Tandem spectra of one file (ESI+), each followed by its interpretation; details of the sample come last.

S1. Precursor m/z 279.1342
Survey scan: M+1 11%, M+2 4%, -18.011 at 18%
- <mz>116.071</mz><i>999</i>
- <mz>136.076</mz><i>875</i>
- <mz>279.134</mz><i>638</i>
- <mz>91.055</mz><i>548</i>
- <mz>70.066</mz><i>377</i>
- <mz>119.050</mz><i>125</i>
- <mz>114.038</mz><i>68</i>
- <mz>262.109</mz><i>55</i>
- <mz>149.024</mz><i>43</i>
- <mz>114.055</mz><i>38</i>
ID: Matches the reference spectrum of tyrosyl-proline. Formula C14H18N2O4, ion [M+H]+, structure NC(Cc1ccc(O)cc1)C(=O)N1CCCC1C(=O)O. Belongs to Organic acids and derivatives > Carboxylic acids and derivatives. Elutes at 323 s.

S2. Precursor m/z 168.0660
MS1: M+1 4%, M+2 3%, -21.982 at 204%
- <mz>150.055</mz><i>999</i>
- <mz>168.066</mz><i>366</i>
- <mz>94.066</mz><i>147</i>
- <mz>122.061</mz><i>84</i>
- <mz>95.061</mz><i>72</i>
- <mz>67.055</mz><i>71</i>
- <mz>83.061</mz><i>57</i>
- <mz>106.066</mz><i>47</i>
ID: Ion C8H10NO3+, likely [M+H]+ of C8H9NO3; structure open. Likely class: Pyridines and derivatives. Elutes at 326 s.
Ranked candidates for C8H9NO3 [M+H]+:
- Pyridoxal, Cc1ncc(CO)c(C=O)c1O 0.15
- not listed 0.85

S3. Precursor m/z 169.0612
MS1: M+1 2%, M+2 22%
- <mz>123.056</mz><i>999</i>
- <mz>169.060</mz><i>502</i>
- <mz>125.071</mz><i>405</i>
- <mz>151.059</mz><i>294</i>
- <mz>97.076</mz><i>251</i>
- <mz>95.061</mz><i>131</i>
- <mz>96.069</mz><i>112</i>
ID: Ion C7H9N2O3+, likely [M+H]+ of C7H8N2O3; structure open. Likely class: Azoles. Elutes at 329 s.
Ranked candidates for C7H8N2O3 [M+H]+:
- 3-(1-methylimidazol-4-yl)-2-oxopropanoic acid, Cn1cnc(CC(=O)C(=O)O)c1 0.31
- not listed 0.69

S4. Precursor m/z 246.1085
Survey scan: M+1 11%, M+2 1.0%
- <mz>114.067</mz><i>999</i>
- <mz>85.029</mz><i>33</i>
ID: The ion is C9H16N3O5+. Elutes at 332 s.
Ranked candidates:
- CC(O)c1cn(C2OC(CO)C(O)C2O)nn1 as [M+H]+ 0.07
- Zebularine, O=c1ncccn1C1OC(CO)C(O)C1O as [M+NH4]+ 0.04
- CC(O)c1ncn(C2OC(CO)C(O)C2O)n1 as [M+H]+ 0.03
- not listed 0.86

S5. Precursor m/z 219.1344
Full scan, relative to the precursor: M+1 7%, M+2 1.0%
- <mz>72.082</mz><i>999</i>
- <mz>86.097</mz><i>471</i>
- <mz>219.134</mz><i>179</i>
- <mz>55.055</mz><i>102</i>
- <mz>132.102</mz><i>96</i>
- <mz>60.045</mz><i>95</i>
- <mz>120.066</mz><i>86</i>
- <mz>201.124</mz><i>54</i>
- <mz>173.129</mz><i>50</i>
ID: Ion C9H19N2O4+, likely [M+H]+ of C9H18N2O4; structure open. Likely class: Carboxylic acids and derivatives. Elutes at 341 s.
Ranked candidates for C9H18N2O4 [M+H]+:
- isoleucylserine, CCC(C)C(N)C(=O)NC(CO)C(=O)O 0.26
- Leu-Ser, CC(C)CC(N)C(=O)NC(CO)C(=O)O 0.06
- not listed 0.68

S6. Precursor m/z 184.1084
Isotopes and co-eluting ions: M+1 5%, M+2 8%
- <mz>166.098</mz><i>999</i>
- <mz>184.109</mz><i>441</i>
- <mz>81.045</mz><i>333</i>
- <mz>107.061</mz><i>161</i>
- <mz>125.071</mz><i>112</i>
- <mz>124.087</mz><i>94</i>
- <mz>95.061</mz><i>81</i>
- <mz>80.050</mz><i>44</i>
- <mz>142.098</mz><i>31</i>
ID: Peaks explained: 166.098 C8H12N3O+, 107.061 C6H7N2+, 81.045 C4H5N2+. Ion C8H14N3O2+, likely [M+H]+ of C8H13N3O2; structure open. Elutes at 344 s.
Ranked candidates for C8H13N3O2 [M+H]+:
- N-[(2S)-1-hydroxy-3-(1H-imidazol-5-yl)propan-2-yl]acetamide, CC(=O)NC(CO)Cc1c[nH]cn1 (in silico) 0.21
- not listed 0.79

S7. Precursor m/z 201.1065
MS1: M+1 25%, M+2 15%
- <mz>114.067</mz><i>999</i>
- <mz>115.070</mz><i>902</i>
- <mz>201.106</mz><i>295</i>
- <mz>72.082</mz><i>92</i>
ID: Not annotated. Elutes at 347 s.

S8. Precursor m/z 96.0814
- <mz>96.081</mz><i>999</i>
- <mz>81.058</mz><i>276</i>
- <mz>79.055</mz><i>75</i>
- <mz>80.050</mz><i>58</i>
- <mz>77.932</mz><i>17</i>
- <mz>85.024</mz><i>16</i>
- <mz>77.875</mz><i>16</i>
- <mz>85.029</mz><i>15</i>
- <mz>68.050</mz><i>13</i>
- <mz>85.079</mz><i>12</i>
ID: Main product ions: 80.050 C5H6N+, 79.055 C6H7+, 68.050 C4H6N+. Ion C6H10N+, likely [M+H]+ of C6H9N; structure open. Elutes at 347 s.
Ranked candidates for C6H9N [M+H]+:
- 2,5-Dimethyl-1H-pyrrole, Cc1ccc(C)[nH]1 0.47
- 2,4-dimethyl-1H-pyrrole, Cc1c[nH]c(C)c1 0.06
- 2,3-dimethyl-1H-pyrrole, Cc1cc[nH]c1C 0.05
- 3,4-dimethyl-1H-pyrrole, Cc1c[nH]cc1C 0.03
- not listed 0.39

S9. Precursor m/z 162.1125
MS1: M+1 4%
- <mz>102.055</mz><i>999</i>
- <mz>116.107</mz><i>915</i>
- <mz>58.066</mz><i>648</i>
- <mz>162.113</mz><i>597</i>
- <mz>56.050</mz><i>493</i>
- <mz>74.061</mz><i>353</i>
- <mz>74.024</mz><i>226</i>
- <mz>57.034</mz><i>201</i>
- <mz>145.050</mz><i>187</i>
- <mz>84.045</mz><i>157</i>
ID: Assigned ions: 116.107 C6H14NO+, 102.055 C4H8NO2+. The ion is C7H16NO3+. Likely class: Carboxylic acids and derivatives. Elutes at 358 s.

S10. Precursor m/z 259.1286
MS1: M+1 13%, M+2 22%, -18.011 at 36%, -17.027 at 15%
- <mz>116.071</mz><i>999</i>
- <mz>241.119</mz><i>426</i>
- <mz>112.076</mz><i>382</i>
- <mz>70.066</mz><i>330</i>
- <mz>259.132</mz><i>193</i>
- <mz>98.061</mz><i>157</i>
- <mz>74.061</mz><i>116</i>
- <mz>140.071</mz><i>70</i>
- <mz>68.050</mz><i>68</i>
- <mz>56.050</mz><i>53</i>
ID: Peaks explained: 241.119 C11H17N2O4+, 116.071 C5H10NO2+. Ion C11H19N2O5+, likely [M+H]+ of C11H18N2O5; structure open. Likely class: Carboxylic acids and derivatives. Elutes at 362 s.

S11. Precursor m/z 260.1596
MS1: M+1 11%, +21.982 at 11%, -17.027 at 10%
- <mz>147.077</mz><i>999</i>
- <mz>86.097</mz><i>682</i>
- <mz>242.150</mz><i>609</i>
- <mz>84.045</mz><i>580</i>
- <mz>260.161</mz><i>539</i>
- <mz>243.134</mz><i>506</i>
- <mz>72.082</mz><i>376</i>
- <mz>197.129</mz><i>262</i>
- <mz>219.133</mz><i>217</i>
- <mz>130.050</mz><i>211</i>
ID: Main product ions: 242.150 C11H20N3O3+, 147.077 C5H11N2O3+, 86.097 C5H12N+. Ion C11H22N3O4+, likely [M+H]+ of C11H21N3O4; structure open. Likely class: Carboxylic acids and derivatives. Elutes at 373 s.
Ranked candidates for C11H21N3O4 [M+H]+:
- Gln-Ile, CCC(C)C(NC(=O)C(N)CCC(N)=O)C(=O)O 0.06
- Gln-Leu, CC(C)CC(NC(=O)C(N)CCC(N)=O)C(=O)O 0.05
- not listed 0.89

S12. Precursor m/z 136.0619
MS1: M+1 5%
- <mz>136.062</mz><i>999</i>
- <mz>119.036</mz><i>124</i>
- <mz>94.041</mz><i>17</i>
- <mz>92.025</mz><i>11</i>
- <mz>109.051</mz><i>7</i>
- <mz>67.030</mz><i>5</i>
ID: [M+H]+, C5H5N5, Nc1ncnc2[nH]cnc12, Adenine [level 2]. Class: Organoheterocyclic compounds / Imidazopyrimidines. Elutes at 376 s.

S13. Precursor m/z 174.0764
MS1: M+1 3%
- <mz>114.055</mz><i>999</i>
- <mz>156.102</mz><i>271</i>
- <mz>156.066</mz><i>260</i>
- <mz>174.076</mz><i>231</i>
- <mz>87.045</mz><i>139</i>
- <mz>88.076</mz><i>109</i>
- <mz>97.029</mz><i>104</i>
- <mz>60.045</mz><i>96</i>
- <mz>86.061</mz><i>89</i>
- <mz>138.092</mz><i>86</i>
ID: The ion is C7H12NO4+. Elutes at 381 s.

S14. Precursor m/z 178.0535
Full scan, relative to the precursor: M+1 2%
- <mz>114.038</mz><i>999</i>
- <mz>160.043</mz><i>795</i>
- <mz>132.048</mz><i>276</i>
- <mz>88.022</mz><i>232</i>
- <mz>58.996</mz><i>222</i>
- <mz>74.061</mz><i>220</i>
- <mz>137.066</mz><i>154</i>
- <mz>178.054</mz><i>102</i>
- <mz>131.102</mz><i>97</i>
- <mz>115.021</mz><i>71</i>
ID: Peaks explained: 160.043 C6H10NO2S+, 114.038 C5H8NS+. Ion C6H12NO3S+, likely [M+H]+ of C6H11NO3S; structure open. Likely class: Carboxylic acids and derivatives. Elutes at 385 s.
Ranked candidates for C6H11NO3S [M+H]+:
- 2-(2-hydroxyethyl)-1,3-thiazolidine-4-carboxylic acid, O=C(O)C1CSC(CCO)N1 0.19
- CC(O)C1NC(C(=O)O)CS1 (in silico) 0.11
- not listed 0.70

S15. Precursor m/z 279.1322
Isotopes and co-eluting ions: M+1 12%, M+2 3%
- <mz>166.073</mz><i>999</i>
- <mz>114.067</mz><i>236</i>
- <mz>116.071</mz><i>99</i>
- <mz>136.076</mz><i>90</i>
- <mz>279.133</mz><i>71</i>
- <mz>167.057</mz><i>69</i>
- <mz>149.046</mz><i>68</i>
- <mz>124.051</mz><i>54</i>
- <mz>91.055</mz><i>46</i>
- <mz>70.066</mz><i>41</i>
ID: No annotation. Elutes at 391 s.

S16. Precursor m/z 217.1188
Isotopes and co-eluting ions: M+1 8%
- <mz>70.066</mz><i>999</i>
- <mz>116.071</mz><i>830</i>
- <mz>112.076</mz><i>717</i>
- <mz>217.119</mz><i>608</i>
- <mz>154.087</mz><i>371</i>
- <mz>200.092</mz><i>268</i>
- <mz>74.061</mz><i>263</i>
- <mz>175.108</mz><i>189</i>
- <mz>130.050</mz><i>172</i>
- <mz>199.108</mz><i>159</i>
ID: The ion is C9H17N2O4+. This ion alone may not settle the call. Elutes at 393 s.

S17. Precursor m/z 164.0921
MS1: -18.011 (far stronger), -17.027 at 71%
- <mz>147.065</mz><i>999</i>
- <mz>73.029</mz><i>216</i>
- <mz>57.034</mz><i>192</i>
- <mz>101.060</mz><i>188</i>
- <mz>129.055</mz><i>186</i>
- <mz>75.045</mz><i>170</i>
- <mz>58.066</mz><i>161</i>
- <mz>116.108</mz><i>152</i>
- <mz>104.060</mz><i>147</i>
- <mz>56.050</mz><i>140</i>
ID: The ion is C6H14NO4+. Elutes at 393 s.

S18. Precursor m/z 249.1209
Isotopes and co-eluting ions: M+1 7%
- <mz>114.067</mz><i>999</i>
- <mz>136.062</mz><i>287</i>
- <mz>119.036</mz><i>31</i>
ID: No annotation. Elutes at 393 s.

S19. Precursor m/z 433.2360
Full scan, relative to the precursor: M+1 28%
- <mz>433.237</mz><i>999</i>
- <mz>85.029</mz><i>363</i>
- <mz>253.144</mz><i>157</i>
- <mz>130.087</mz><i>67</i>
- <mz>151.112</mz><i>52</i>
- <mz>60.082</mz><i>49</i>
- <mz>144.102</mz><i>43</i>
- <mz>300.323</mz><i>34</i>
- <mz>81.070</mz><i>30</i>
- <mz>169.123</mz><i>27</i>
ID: Ion C20H37N2O6S+, likely [M+H]+ of C20H36N2O6S; structure open. Elutes at 399 s.
Ranked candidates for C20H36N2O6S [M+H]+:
- CCCCCC=CC(CC(=O)OC(CC(=O)[O-])C[N+](C)(C)C)SCC(N)C(=O)O (in silico) 0.14
- CCCCCC=CC(CC(=O)OC(CCC(=O)[O-])[N+](C)(C)C)SCC(N)C(=O)O (in silico) 0.03
- not listed 0.83

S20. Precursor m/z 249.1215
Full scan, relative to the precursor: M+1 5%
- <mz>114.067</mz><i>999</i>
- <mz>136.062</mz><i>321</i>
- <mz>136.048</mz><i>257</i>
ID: No annotation. Elutes at 402 s.

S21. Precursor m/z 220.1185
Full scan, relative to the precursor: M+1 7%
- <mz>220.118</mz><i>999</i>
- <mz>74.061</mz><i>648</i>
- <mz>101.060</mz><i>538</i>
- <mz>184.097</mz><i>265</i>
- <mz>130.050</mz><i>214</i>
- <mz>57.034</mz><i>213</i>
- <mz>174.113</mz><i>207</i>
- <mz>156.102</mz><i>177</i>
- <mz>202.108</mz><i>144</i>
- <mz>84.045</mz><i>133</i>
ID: Fragments: 101.060 C5H9O2+, 74.061 C3H8NO+. Ion C9H18NO5+, likely [M+H]+ of C9H17NO5; structure open. Elutes at 407 s.

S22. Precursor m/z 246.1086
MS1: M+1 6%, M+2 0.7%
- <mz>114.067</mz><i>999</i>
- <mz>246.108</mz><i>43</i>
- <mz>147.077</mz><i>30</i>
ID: Ion C9H16N3O5+, likely [M+H]+ of C9H15N3O5; structure open. Elutes at 413 s.

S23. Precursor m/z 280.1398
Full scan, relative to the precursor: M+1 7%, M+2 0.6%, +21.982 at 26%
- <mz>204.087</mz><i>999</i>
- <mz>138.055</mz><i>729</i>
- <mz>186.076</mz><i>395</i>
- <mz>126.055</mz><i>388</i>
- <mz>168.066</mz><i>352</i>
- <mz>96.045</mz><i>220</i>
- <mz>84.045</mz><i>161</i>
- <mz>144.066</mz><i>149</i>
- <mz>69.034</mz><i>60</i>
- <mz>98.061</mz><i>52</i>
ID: Ion C11H22NO7+, likely [M+H]+ of C11H21NO7; structure open. Likely class: Organooxygen compounds. Elutes at 426 s.
Ranked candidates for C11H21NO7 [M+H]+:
- CC(=O)NC1C(OCC(C)O)OC(CO)C(O)C1O (in silico) 0.13
- CC(=O)NC1C(OC(C)CO)OC(CO)C(O)C1O (in silico) 0.06
- not listed 0.81

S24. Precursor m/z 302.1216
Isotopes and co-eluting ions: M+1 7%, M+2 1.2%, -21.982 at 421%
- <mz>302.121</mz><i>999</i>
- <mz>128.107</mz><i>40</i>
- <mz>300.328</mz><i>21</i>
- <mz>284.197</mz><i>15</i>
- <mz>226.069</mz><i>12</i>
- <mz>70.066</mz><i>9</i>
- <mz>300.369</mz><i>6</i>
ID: Ion C11H21NNaO7+, likely [M+Na]+ of C11H21NO7; structure open. Likely class: Carboxylic acids and derivatives. This ion alone may not settle the call. Elutes at 437 s.

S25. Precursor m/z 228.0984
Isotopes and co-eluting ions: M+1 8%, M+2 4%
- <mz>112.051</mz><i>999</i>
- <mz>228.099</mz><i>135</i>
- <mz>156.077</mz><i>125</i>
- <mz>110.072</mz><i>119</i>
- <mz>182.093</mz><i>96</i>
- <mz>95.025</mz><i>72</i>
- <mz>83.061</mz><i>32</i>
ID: Ion C9H14N3O4+, likely [M+H]+ of C9H13N3O4; structure open. Likely class: Pyrimidine nucleosides. Elutes at 440 s.
Ranked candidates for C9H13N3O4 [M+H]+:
- Deoxycytidine, N=c1ccn(C2CC(O)C(CO)O2)c(O)n1 0.39
- Nc1ccn(C2COC(CO)CO2)c(=O)n1 0.04
- not listed 0.57

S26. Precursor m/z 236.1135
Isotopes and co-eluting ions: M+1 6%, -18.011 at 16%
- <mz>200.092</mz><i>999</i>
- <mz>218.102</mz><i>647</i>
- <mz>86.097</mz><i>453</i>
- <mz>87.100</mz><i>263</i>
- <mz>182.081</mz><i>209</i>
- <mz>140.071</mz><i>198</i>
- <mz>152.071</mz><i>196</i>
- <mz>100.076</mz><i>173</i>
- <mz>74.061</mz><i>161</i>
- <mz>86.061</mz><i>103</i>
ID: Fragments: 218.102 C9H16NO5+, 200.092 C9H14NO4+, 182.081 C9H12NO3+, 86.097 C5H12N+. Ion C9H18NO6+, likely [M+H]+ of C9H17NO6; structure open. Likely class: Organooxygen compounds. Elutes at 446 s.
Ranked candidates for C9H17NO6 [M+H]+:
- CC(=O)CNC(C=O)C(O)C(O)C(O)CO 0.44
- CC(=O)N(C)C(C=O)C(O)C(O)C(O)CO 0.22
- CC(C=O)NC(C=O)C(O)C(O)C(O)CO 0.07
- CCC(=O)NC(C=O)C(O)C(O)C(O)CO 0.03
- not listed 0.24

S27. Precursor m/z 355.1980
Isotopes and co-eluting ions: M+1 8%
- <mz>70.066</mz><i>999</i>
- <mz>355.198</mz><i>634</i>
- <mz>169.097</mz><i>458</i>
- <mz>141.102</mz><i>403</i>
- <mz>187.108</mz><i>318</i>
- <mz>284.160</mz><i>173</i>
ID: Fragment formulas: 187.108 C8H15N2O3+, 169.097 C8H13N2O2+, 141.102 C7H13N2O+, 70.066 C4H8N+. Ion C16H27N4O5+, likely [M+H]+ of C16H26N4O5; structure open. Likely class: Polypeptides. Elutes at 455 s.
Ranked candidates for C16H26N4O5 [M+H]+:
- CC(N)C(=O)N1CCCC1C(=O)N1CCCC1C(=O)NC(C)C(=O)O (in silico) 0.21
- not listed 0.79

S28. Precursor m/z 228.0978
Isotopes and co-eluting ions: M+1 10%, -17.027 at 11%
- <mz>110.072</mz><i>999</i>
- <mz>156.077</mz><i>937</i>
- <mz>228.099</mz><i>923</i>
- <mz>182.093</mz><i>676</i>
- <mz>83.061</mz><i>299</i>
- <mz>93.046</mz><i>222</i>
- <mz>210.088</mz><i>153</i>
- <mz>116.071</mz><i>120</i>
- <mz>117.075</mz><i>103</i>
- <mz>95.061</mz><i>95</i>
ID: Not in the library, but it fragments like N-Acetylhistidine (CC(=O)NC(Cc1cnc[nH]1)C(=O)O) offset by +30.0106 = +CH2O. Ion C9H14N3O4+, neutral C9H13N3O4. Treat the relationship as a lead only. Elutes at 462 s.

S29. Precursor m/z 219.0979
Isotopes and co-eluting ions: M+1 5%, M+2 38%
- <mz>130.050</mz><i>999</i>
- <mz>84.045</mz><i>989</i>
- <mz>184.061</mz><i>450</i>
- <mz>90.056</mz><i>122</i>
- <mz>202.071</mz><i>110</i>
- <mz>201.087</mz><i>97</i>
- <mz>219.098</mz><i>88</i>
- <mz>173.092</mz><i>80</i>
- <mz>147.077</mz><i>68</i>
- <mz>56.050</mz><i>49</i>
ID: Assigned ions: 130.050 C5H8NO3+, 84.045 C4H6NO+. Ion C8H15N2O5+, likely [M+H]+ of C8H14N2O5; structure open. Likely class: Carboxylic acids and derivatives. Elutes at 462 s.
Ranked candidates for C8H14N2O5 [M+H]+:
- N-lactoylglutamine, CC(O)C(=O)NC(CCC(N)=O)C(=O)O 0.49
- not listed 0.51

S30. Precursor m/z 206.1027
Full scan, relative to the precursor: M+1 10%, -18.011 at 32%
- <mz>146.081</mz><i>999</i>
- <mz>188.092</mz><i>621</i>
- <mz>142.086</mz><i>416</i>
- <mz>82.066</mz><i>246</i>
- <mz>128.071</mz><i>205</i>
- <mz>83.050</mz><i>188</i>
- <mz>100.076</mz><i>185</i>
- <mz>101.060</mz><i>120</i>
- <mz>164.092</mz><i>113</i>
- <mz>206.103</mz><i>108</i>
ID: Main product ions: 188.092 C8H14NO4+, 146.081 C6H12NO3+. Ion C8H16NO5+, likely [M+H]+ of C8H15NO5; structure open. Likely class: Carboxylic acids and derivatives. Elutes at 463 s.

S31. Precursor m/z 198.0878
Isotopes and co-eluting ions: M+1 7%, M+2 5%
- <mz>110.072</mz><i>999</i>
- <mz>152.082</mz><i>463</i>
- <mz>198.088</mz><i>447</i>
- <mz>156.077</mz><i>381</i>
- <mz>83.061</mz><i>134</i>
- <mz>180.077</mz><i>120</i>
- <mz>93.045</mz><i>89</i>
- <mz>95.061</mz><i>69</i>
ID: Assigned ions: 156.077 C6H10N3O2+, 152.082 C7H10N3O+, 110.072 C5H8N3+, 83.061 C4H7N2+. Neutral formula C8H11N3O3 ([M+H]+); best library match N-Acetylhistidine, SMILES c1nc[nH]c1CC(NC(C)=O)C(=O)O. Compound class: Carboxylic acids and derivatives. Elutes at 464 s.

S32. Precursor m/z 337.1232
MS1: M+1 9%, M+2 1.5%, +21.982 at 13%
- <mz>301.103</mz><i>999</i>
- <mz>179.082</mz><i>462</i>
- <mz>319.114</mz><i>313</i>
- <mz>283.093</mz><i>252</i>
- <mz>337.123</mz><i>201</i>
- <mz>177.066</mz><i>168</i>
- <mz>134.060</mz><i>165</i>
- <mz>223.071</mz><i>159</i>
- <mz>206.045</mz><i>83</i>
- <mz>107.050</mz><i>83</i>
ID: Ion C12H21N2O9+, likely [M+H]+ of C12H20N2O9; structure open. Elutes at 464 s.

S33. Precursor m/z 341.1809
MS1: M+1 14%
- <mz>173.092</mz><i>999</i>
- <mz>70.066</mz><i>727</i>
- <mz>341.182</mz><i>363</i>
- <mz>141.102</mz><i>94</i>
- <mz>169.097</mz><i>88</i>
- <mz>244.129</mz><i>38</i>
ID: Ion C15H25N4O5+, likely [M+H]+ of C15H24N4O5; structure open. Likely class: Polypeptides. Elutes at 474 s.
Ranked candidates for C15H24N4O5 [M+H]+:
- CC(NC(=O)C1CCCN1)C(=O)N1CCCC1C(=O)NCC(=O)O (in silico) 0.21
- not listed 0.79

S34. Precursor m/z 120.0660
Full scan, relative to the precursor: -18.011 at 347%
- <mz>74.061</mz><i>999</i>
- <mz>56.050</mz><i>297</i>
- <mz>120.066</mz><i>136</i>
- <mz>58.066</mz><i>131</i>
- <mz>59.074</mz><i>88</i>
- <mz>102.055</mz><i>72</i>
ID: Ion C4H10NO3+, likely [M+H]+ of C4H9NO3; structure open. Likely class: Carboxylic acids and derivatives. Elutes at 476 s.

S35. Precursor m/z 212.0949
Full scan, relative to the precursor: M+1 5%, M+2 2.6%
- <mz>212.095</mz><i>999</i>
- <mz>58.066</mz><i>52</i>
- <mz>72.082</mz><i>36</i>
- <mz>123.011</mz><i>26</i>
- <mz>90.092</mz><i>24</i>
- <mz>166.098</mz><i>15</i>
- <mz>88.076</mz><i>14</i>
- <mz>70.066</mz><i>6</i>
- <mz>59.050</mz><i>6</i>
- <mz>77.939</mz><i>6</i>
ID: The ion is C7H18NO4S+. Elutes at 476 s.
Ranked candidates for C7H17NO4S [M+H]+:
- C[N+](C)(CCO)CCCS(=O)(=O)[O-] 0.30
- not listed 0.70

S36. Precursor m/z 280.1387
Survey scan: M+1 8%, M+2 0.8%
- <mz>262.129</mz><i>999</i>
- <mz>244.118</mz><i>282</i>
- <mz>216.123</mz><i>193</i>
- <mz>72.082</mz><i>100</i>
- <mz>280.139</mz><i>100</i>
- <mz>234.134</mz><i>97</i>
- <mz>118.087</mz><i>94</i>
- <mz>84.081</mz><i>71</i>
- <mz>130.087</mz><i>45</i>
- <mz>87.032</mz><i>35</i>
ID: Ion C11H22NO7+, likely [M+H]+ of C11H21NO7; structure open. Likely class: Carboxylic acids and derivatives. Elutes at 482 s.
Ranked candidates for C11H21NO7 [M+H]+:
- N-(1-Deoxy-1-fructosyl)valine, CC(C)C(NCC1(O)OC(CO)C(O)C1O)C(=O)O 0.15
- CC(C)C(NCC(=O)C(O)C(O)C(O)CO)C(=O)O 0.08
- N-(1-deoxy-fructopyranos-1-yl)-valine betaine, CC(C)C(NCC1(O)OCC(O)C(O)C1O)C(=O)O 0.07
- not listed 0.70

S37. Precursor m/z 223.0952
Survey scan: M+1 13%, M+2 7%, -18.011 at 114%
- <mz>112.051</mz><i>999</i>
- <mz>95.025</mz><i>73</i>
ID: The ion is C8H11N6O2+. Likely class: Diazines. Elutes at 488 s.

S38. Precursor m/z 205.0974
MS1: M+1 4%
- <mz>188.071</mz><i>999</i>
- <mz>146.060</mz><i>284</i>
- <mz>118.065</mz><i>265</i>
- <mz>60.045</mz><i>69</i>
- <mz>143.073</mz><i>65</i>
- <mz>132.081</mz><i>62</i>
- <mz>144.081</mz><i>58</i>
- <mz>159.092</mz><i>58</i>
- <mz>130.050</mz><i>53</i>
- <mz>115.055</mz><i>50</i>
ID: C11H12N2O2, seen as [M+H]+. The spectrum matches Tryptophan, NC(Cc1c[nH]c2ccccc12)C(=O)O (MSI level 2). Compound class: Organoheterocyclic compounds > Indoles and derivatives. Elutes at 493 s.

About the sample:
Sample origin: Homo sapiens
Mass spectrometer: Thermo Q Exactive HF hybrid Orbitrap
Preparation in this study: Stool polar metabolite extraction at 10 mg/mL; HILIC (SeQuant ZIC-pHILIC) LC-MS/MS on Thermo Q Exactive HF with data-dependent acquisition.
Study design: Global polar stool metabolomics in children at high risk of peanut allergy, comparing those who developed peanut allergy with those who stayed tolerant. Stool was sampled in infancy and again in mid-childhood from the same children.
Sample metadata: time: infancy; material: feces; clinical group: peanut allergic; chromatography: HILIC; SeQuant ZIC-pHILIC (150 x 2.1 mm,5um)
Title: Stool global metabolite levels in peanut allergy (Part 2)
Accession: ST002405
